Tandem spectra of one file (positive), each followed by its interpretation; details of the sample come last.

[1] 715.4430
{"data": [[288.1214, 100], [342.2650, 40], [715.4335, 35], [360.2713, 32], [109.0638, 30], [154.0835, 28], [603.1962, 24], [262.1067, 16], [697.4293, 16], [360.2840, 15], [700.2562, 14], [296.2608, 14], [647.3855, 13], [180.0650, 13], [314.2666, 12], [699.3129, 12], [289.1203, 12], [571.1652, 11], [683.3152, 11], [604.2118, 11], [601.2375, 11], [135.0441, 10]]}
Level 4: C35H55FN10O5 | [M+H]+. RT 264 s.
Assigned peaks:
109.0638 C5H7N3+•
135.0441 C8H7O2+
262.1067 C7H13FN7O3+
314.2666 C14H32N7O+
360.2840 C14H34N9O2+
697.4293 C35H54FN10O4+ loss of H2O

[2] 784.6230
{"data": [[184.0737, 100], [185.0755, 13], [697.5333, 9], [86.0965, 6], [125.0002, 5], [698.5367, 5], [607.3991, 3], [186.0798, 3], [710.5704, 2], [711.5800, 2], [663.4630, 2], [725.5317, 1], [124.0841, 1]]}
Composition C45H87NO7P+; not identified further. Likely class: Glycerophospholipids. RT 476 s.
Assigned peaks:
86.0965 C5H12N+
125.0002 C2H6O4P+
184.0737 C5H15NO4P+

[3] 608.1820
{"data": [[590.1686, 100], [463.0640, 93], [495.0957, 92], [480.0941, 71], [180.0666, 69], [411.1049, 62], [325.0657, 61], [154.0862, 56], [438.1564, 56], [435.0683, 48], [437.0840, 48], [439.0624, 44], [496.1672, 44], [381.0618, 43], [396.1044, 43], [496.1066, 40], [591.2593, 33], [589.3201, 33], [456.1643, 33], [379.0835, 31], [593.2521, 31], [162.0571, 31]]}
Level 4: C30H22FN9O5 | [M+H]+. RT 245 s.
Assigned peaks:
154.0862 C8H12NO2+
162.0571 C6H9FNO3+
480.0941 C23H12N8O5+•
590.1686 C30H21FN9O4+ loss of H2O

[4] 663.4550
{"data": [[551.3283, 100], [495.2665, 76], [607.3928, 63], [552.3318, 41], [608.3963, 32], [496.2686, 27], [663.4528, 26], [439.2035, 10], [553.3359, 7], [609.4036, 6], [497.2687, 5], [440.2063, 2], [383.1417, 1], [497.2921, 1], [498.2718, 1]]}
Neutral formula C42H63O4P ([M+H]+); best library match Tris(2,4-di-tert-butylphenyl)phosphate, SMILES O(c1ccc(C(C)(C)C)cc1C(C)(C)C)P(=O)(Oc1ccc(C(C)(C)C)cc1C(C)(C)C)Oc1ccc(C(C)(C)C)cc1C(C)(C)C. (Organic phosphoric acids and derivatives). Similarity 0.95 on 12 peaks. RT 476 s.
Assigned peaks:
383.1417 C22H24O4P+
439.2035 C26H32O4P+
495.2665 C30H40O4P+ loss of C12H24
551.3283 C34H48O4P+ loss of C8H16
607.3928 C38H56O4P+ loss of C4H8
663.4528 precursor

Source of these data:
Species: Lecanicillium psalliotae
Instrument: Xevo TQ MS
Strain: H35
Medium: brown rice
Study: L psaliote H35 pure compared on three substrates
Keywords: Hyperparasite fungi
Repository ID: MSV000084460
